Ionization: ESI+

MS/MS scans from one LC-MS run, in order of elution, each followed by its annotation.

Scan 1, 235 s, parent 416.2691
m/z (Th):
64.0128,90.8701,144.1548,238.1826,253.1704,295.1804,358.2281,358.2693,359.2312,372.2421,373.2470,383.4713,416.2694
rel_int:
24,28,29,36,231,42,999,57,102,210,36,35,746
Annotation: Composition C27H34N3O+; not identified further.
Peak assignments: m/z 253.1704 C17H21N2+ loss of C10H13NO; m/z 295.1804 C19H23N2O+ loss of C8H11N; m/z 358.2281 C24H28N3+ loss of C3H6O; m/z 372.2421 C25H30N3+ loss of C2H4O; m/z 416.2694 precursor
Ranked candidates for C27H33N3O [M+H]+: 11% 3,3,3-tris[4-(dimethylamino)phenyl]propanal, CN(C)c1ccc(C(CC=O)(c2ccc(N(C)C)cc2)c2ccc(N(C)C)cc2)cc1; 89% not listed

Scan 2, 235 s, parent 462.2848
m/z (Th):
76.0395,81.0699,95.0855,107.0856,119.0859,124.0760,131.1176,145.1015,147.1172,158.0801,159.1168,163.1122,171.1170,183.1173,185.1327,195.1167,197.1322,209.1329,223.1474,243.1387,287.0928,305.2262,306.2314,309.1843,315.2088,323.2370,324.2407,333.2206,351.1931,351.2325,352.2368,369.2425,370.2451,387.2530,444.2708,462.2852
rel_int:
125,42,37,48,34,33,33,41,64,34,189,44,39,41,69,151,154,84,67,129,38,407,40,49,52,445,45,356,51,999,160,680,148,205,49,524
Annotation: Ion C26H40NO6+, likely [M+H]+ of C26H39NO6; structure open. Class: Steroids and steroid derivatives.
Peak assignments: m/z 76.0395 C2H6NO2+; m/z 81.0699 C6H9+; m/z 107.0856 C8H11+; m/z 145.1015 C11H13+; m/z 147.1172 C11H15+; m/z 159.1168 C12H15+; m/z 163.1122 C11H15O+; m/z 183.1173 C14H15+; m/z 185.1327 C14H17+; m/z 195.1167 C15H15+; m/z 197.1322 C15H17+; m/z 209.1329 C16H17+; m/z 223.1474 C17H19+; m/z 243.1387 C16H19O2+; m/z 305.2262 C23H29+ loss of C3H11NO6; m/z 323.2370 C23H31O+ loss of C3H9NO5; m/z 333.2206 C24H29O+ loss of C2H11NO5; m/z 351.2325 C24H31O2+ loss of C2H9NO4; m/z 369.2425 C24H33O3+ loss of C2H7NO3; m/z 387.2530 C24H35O4+ loss of C2H5NO2; m/z 462.2852 precursor
Ranked candidates for C26H39NO6 [M+H]+: 19% CC(CCC(=O)NCC(=O)O)C1CCC2C3C(=O)CC4CC(O)CCC4(C)C3CC(=O)C12C (in silico); 81% not listed

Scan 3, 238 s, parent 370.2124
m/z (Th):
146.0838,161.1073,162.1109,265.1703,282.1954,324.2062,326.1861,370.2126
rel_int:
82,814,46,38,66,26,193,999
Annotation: Best ion formula, uncertain: C21H28N3O3+.
Peak assignments: m/z 146.0838 C9H10N2+•; m/z 161.1073 C10H13N2+; m/z 265.1703 C18H21N2+ loss of C3H7NO3; m/z 282.1954 C18H24N3+ loss of C3H4O3; m/z 326.1861 C19H24N3O2+ loss of C2H4O; m/z 370.2126 precursor

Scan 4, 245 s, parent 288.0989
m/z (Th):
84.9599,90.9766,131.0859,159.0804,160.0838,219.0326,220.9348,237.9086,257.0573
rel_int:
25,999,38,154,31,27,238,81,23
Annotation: Unassigned.

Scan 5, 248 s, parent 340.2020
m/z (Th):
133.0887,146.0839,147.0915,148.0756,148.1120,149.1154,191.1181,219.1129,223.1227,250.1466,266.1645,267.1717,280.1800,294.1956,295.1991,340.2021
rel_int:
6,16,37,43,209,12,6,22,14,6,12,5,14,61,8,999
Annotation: Ion C20H26N3O2+, likely [M+H]+ of C20H25N3O2; structure open.
Peak assignments: m/z 147.0915 C9H11N2+ loss of C11H15NO2; m/z 148.0756 C9H10NO+ loss of C11H16N2O; m/z 148.1120 C10H14N+ loss of C10H12N2O2; m/z 219.1129 C12H15N2O2+ loss of C8H11N; m/z 223.1227 C15H15N2+ loss of C5H11NO2; m/z 266.1645 C17H20N3+ loss of C3H6O2; m/z 280.1800 C18H22N3+ loss of C2H4O2; m/z 294.1956 C19H24N3+ loss of CH2O2; m/z 340.2021 precursor
Ranked candidates for C20H25N3O2 [M+H]+: 20% CC(N=C(c1ccc(N(C)C)cc1)c1ccc(N(C)C)cc1)C(=O)O (in silico); 80% not listed

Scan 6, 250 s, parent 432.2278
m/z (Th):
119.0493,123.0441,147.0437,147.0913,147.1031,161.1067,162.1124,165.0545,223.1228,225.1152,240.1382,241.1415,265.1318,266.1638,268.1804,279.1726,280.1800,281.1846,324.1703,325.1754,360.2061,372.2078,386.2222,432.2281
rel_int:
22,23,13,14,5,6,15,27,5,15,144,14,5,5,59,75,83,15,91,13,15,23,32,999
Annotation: Best ion formula, uncertain: C26H30N3O3+.
Peak assignments: m/z 119.0493 C8H7O+; m/z 123.0441 C7H7O2+; m/z 147.0437 C9H7O2+; m/z 147.0913 C9H11N2+; m/z 161.1067 C10H13N2+; m/z 162.1124 C7H16NO3+; m/z 165.0545 C9H9O3+; m/z 225.1152 C15H15NO+•; m/z 240.1382 C16H18NO+ loss of C10H12N2O2; m/z 268.1804 C17H22N3+ loss of C9H8O3; m/z 279.1726 C18H21N3+•; m/z 280.1800 C18H22N3+ loss of C8H8O3; m/z 324.1703 C19H22N3O2+ loss of C7H8O; m/z 360.2061 C23H26N3O+ loss of C3H4O2; m/z 372.2078 C24H26N3O+ loss of C2H4O2; m/z 386.2222 C25H28N3O+ loss of CH2O2; m/z 432.2281 precursor

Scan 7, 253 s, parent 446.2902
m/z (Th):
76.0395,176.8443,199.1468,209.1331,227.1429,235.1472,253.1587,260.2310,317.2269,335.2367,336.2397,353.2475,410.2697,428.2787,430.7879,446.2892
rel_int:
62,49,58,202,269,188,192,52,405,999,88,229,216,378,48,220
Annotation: Composition C26H40NO5+; not identified further. Class: Steroids and steroid derivatives.
Peak assignments: m/z 76.0395 C2H6NO2+; m/z 209.1331 C16H17+; m/z 227.1429 C16H19O+; m/z 235.1472 C18H19+; m/z 253.1587 C18H21O+ loss of C8H19NO4; m/z 317.2269 C24H29+ loss of C2H11NO5; m/z 335.2367 C24H31O+ loss of C2H9NO4; m/z 353.2475 C24H33O2+ loss of C2H7NO3; m/z 410.2697 C26H36NO3+ loss of 2 H2O; m/z 428.2787 C26H38NO4+ loss of H2O; m/z 446.2892 precursor

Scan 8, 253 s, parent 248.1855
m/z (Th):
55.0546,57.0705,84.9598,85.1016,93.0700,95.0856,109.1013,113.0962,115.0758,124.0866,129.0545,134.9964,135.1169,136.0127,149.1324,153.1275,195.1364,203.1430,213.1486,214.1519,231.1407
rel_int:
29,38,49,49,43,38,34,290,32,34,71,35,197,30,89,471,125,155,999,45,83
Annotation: Ion C12H26NO4+, likely [M+NH4]+ of C12H22O4; structure open.
Peak assignments: m/z 85.1016 C6H13+ loss of C6H13NO4; m/z 93.0700 C7H9+ loss of C5H17NO4; m/z 113.0962 C7H13O+ loss of C5H13NO3; m/z 129.0545 C6H9O3+ loss of C6H17NO; m/z 135.1169 C10H15+ loss of C2H11NO4; m/z 149.1324 C11H17+ loss of CH9NO4; m/z 153.1275 C10H17O+ loss of C2H9NO3; m/z 213.1486 C12H21O3+ loss of H2O + NH3

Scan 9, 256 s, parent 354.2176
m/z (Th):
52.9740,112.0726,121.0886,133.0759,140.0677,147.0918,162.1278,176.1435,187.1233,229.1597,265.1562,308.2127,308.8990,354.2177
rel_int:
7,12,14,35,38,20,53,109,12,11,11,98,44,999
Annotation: Ion C21H28N3O2+, likely [M+H]+ of C21H27N3O2; structure open.
Peak assignments: m/z 121.0886 C8H11N+•; m/z 133.0759 C8H9N2+; m/z 147.0918 C9H11N2+; m/z 162.1278 C11H16N+ loss of C10H12N2O2; m/z 176.1435 C12H18N+ loss of C9H10N2O2; m/z 187.1233 C12H15N2+ loss of C9H13NO2; m/z 308.2127 C20H26N3+ loss of CH2O2; m/z 354.2177 precursor

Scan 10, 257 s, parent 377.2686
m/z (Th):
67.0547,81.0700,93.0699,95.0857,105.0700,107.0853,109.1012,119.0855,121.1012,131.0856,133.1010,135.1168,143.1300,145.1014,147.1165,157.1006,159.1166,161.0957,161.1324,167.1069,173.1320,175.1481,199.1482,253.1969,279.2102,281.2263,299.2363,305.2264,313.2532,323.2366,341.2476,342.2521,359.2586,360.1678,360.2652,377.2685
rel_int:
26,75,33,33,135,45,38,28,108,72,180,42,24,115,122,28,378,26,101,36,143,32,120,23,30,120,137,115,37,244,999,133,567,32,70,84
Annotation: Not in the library, but it fragments like Digitoxigenin (CC12CCC(O)CC1CCC1C2CCC2(C)C(C3=CC(=O)OC3)CCC12O) offset by +2.0157 = +H2. (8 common, 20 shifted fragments) So [M+H]+ of C23H36O4. The link is tentative.
Peak assignments: m/z 81.0700 C6H9+; m/z 93.0699 C7H9+; m/z 95.0857 C7H11+; m/z 105.0700 C8H9+; m/z 107.0853 C8H11+; m/z 109.1012 C8H13+; m/z 119.0855 C9H11+; m/z 121.1012 C9H13+; m/z 131.0856 C10H11+; m/z 133.1010 C10H13+; m/z 135.1168 C10H15+; m/z 145.1014 C11H13+; m/z 147.1165 C11H15+; m/z 157.1006 C12H13+; m/z 159.1166 C12H15+; m/z 161.0957 C11H13O+; m/z 161.1324 C12H17+; m/z 173.1320 C13H17+; m/z 175.1481 C13H19+; m/z 199.1482 C15H19+ loss of C8H18O4; m/z 279.2102 C21H27+ loss of C2H10O4; m/z 281.2263 C21H29+ loss of C2H8O4; m/z 323.2366 C23H31O+ loss of 3 H2O; m/z 341.2476 C23H33O2+ loss of 2 H2O; m/z 359.2586 C23H35O3+ loss of H2O; m/z 377.2685 precursor

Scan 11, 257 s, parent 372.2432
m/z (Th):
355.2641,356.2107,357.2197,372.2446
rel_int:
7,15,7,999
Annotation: Composition C25H30N3+; not identified further. Class: Benzene and substituted derivatives.
Peak assignments: m/z 356.2107 C24H26N3+ loss of CH4; m/z 357.2197 C24H27N3+•; m/z 372.2446 precursor

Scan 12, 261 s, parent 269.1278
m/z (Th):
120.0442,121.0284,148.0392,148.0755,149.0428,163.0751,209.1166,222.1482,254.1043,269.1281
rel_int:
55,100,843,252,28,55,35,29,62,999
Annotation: Ion C16H17N2O2+, likely [M+H]+ of C16H16N2O2; structure open. Class: Benzene and substituted derivatives.
Peak assignments: m/z 120.0442 C7H6NO+ loss of C9H11NO; m/z 121.0284 C7H5O2+ loss of C9H12N2; m/z 148.0392 C8H6NO2+ loss of C8H11N; m/z 148.0755 C9H10NO+ loss of C7H7NO; m/z 163.0751 C10H11O2+ loss of C6H6N2; m/z 269.1281 precursor
Ranked candidates for C16H16N2O2 [M+H]+: 7% CN(C)c1ccc(C(=O)c2ccc(NC=O)cc2)cc1 (in silico); 5% CN(C)c1ccc(C(=O)c2ccc(C(N)=O)cc2)cc1 (in silico); 88% not listed

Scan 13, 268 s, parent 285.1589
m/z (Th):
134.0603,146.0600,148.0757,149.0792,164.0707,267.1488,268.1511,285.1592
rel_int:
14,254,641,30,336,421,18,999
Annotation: Ion C17H21N2O2+, likely [M+H]+ of C17H20N2O2; structure open. Class: Benzene and substituted derivatives.
Peak assignments: m/z 146.0600 C9H8NO+ loss of C8H13NO; m/z 148.0757 C9H10NO+ loss of C8H11NO; m/z 164.0707 C9H10NO2+ loss of C8H11N; m/z 267.1488 C17H19N2O+ loss of H2O; m/z 285.1592 precursor

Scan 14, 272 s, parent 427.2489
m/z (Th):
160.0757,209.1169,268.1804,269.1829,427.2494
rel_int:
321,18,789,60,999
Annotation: Composition C27H31N4O+; not identified further.
Peak assignments: m/z 160.0757 C10H10NO+; m/z 268.1804 C17H22N3+ loss of C10H9NO; m/z 427.2494 precursor

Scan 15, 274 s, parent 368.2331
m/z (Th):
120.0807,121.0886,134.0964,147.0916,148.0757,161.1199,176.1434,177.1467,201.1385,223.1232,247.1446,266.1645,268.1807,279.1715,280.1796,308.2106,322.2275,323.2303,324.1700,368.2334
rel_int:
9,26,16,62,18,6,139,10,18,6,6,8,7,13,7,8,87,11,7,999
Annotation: Ion C22H30N3O2+, likely [M+H]+ of C22H29N3O2; structure open.
Peak assignments: m/z 120.0807 C8H10N+; m/z 121.0886 C8H11N+•; m/z 134.0964 C9H12N+; m/z 147.0916 C9H11N2+; m/z 148.0757 C9H10NO+; m/z 176.1434 C12H18N+ loss of C10H12N2O2; m/z 201.1385 C13H17N2+ loss of C9H13NO2; m/z 223.1232 C15H15N2+ loss of C7H15NO2; m/z 266.1645 C17H20N3+ loss of C5H10O2; m/z 268.1807 C17H22N3+ loss of C5H8O2; m/z 322.2275 C21H28N3+ loss of CH2O2; m/z 324.1700 C19H22N3O2+ loss of C3H8; m/z 368.2334 precursor

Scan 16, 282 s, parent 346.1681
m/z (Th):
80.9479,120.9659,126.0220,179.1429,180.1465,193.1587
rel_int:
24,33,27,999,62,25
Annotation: Composition C16H28NO5S+; not identified further.
Peak assignments: m/z 179.1429 C12H19O+ loss of C4H9NO4S

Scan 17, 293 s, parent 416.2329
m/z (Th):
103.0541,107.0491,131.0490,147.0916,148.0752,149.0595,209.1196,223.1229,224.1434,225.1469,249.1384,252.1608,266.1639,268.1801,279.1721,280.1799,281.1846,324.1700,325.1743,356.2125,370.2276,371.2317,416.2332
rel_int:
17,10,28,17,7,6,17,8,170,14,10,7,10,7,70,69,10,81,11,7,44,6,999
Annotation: Ion C26H30N3O2+, likely [M+H]+ of C26H29N3O2; structure open.
Peak assignments: m/z 103.0541 C8H7+; m/z 107.0491 C7H7O+; m/z 131.0490 C9H7O+; m/z 147.0916 C9H11N2+; m/z 148.0752 C9H10NO+; m/z 223.1229 C15H15N2+ loss of C11H15NO2; m/z 224.1434 C16H18N+ loss of C10H12N2O2; m/z 249.1384 C17H17N2+ loss of C9H13NO2; m/z 268.1801 C17H22N3+ loss of C9H8O2; m/z 279.1721 C18H21N3+•; m/z 280.1799 C18H22N3+ loss of C8H8O2; m/z 324.1700 C19H22N3O2+ loss of C7H8; m/z 356.2125 C24H26N3+ loss of C2H4O2; m/z 370.2276 C25H28N3+ loss of CH2O2; m/z 416.2332 precursor

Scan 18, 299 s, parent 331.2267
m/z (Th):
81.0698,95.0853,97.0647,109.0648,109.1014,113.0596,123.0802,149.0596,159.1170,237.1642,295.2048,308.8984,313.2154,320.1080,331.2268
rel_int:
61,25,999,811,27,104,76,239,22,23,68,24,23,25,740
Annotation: Level 3: C21H30O3 | [M+H]+ | 21-hydroxyprogesterone64-85-7 or isomer | CC12CCC(=O)C=C1CCC1C2CCC2(C)C(C(=O)CO)CCC12. Belongs to Steroids and steroid derivatives.
Peak assignments: m/z 81.0698 C6H9+; m/z 95.0853 C7H11+; m/z 97.0647 C6H9O+; m/z 109.0648 C7H9O+; m/z 109.1014 C8H13+; m/z 123.0802 C8H11O+; m/z 159.1170 C12H15+ loss of C9H16O3; m/z 237.1642 C18H21+ loss of C3H10O3; m/z 295.2048 C21H27O+ loss of 2 H2O; m/z 313.2154 C21H29O2+ loss of H2O; m/z 331.2268 precursor
